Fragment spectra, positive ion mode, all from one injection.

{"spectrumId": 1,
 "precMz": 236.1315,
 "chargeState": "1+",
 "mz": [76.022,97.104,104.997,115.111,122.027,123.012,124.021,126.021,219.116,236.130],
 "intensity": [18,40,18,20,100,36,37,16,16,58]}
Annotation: Likely formula C10H21NO3S ([M+H]+, ion C10H22NO3S+). tR 120 s.
Peaks: m/z 76.022 C2H6NS+ | m/z 115.111 C7H15O+ | m/z 122.027 C3H8NO2S+ | m/z 123.012 C3H7O3S+ | m/z 124.021 C6H6NS+ | m/z 236.130 C10H22NO3S+ precursor
Candidates for C10H21NO3S [M+H]+, with the chance of each: S-(1-hydroxy-3-methylhexan-3-yl)-cysteine, CCCC(C)(CCO)SCC(N)C(=O)O 41% | not listed 59%

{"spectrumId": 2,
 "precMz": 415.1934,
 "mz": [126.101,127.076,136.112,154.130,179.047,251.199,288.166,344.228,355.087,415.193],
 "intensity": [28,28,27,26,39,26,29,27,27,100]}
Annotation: Not annotated. tR 207 s.

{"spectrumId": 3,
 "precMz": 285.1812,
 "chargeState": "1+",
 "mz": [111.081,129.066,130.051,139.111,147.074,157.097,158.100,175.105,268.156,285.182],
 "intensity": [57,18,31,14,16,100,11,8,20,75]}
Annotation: Composition C14H25N2O4+; not identified further. Class: Carboxylic acids and derivatives. tR 214 s.
Peaks: m/z 111.081 C7H11O+ | m/z 129.066 C5H9N2O2+ | m/z 130.051 C5H8NO3+ | m/z 139.111 C9H15O+ | m/z 157.097 C7H13N2O2+ | m/z 268.156 C14H22NO4+ (loss of NH3) | m/z 285.182 C14H25N2O4+ precursor

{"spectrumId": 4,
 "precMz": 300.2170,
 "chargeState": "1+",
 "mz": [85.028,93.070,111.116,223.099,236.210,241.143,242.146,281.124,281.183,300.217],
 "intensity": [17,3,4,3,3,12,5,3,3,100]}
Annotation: Level 3: CAR 9:1 | C16H29NO4 | [M+H]+. tR 221 s.
Peaks: m/z 85.028 C4H5O2+ | m/z 93.070 C7H9+ | m/z 111.116 C8H15+ | m/z 241.143 C13H21O4+ (loss of C3H9N) | m/z 300.217 C16H30NO4+ precursor

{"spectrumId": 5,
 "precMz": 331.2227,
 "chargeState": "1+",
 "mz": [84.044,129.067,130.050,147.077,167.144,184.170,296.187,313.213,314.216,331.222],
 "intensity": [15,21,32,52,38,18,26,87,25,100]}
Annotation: Likely formula C16H30N2O5 ([M+H]+, ion C16H31N2O5+). tR 238 s.
Peaks: m/z 84.044 C4H6NO+ | m/z 129.067 C5H9N2O2+ | m/z 130.050 C5H8NO3+ | m/z 147.077 C5H11N2O3+ | m/z 167.144 C11H19O+ | m/z 184.170 C11H22NO+ | m/z 296.187 C16H26NO4+ (loss of H2O + NH3) | m/z 313.213 C16H29N2O4+ (loss of H2O) | m/z 331.222 C16H31N2O5+ precursor

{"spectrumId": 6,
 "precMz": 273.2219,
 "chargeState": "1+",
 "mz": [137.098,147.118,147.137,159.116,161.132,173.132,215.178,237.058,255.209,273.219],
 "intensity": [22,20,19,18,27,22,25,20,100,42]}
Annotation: Composition C19H29O+; not identified further. tR 250 s.
Peaks: m/z 137.098 C9H13O+ | m/z 147.118 C11H15+ | m/z 159.116 C12H15+ | m/z 161.132 C12H17+ | m/z 173.132 C13H17+ | m/z 215.178 C16H23+ (loss of C3H6O) | m/z 255.209 C19H27+ (loss of H2O) | m/z 273.219 C19H29O+ precursor

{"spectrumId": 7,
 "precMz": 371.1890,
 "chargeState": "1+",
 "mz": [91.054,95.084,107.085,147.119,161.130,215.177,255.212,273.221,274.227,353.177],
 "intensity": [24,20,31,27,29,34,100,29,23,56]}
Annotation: Composition C19H31O5S+; not identified further. tR 253 s.
Peaks: m/z 91.054 C7H7+ | m/z 95.084 C7H11+ | m/z 107.085 C8H11+ | m/z 147.119 C8H19S+ | m/z 215.177 C16H23+ | m/z 255.212 C16H31S+ | m/z 273.221 C19H29O+ (loss of H2O4S) | m/z 353.177 C19H29O4S+ (loss of H2O)

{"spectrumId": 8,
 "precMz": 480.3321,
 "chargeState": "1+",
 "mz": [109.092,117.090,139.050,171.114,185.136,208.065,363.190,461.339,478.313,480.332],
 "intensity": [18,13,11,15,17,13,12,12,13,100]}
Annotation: acylcarnitine; CAR 20:4;O2; C27H45NO6; [M+H]+. tR 266 s.
Peaks: m/z 117.090 C6H13O2+ | m/z 480.332 C27H46NO6+ precursor

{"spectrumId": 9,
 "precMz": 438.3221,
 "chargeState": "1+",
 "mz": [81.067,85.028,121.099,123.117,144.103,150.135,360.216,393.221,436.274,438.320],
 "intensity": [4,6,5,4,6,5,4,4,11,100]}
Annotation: CAR 18:3;O, C25H43NO5, [M+H]+; acylcarnitine by its class-specific fragments. tR 271 s.
Peaks: m/z 85.028 C4H5O2+ | m/z 123.117 C9H15+ | m/z 144.103 C7H14NO2+ | m/z 438.320 C25H44NO5+ precursor

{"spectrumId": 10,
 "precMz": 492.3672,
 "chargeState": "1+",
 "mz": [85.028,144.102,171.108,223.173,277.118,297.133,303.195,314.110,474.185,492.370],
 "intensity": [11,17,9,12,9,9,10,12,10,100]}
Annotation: Level 3: CAR 22:4;O | C29H49NO5 | [M+H]+. tR 334 s.
Peaks: m/z 85.028 C4H5O2+ | m/z 144.102 C7H14NO2+ | m/z 303.195 C19H27O3+ | m/z 492.370 C29H50NO5+ precursor

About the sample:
Organism or sample type: Homo sapiens
Acquired on: maXis
Study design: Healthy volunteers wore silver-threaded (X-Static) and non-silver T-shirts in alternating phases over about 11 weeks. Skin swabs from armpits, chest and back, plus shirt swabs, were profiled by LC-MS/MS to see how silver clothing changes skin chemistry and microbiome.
Sample metadata: clinical group: healthy; method: reverse phase C18, positive ESI, Maxis Impact II; material: skin swab, armpit; time: Week 8
Study: Lululemon clothes study
Keywords: clothes, beauty
Accession: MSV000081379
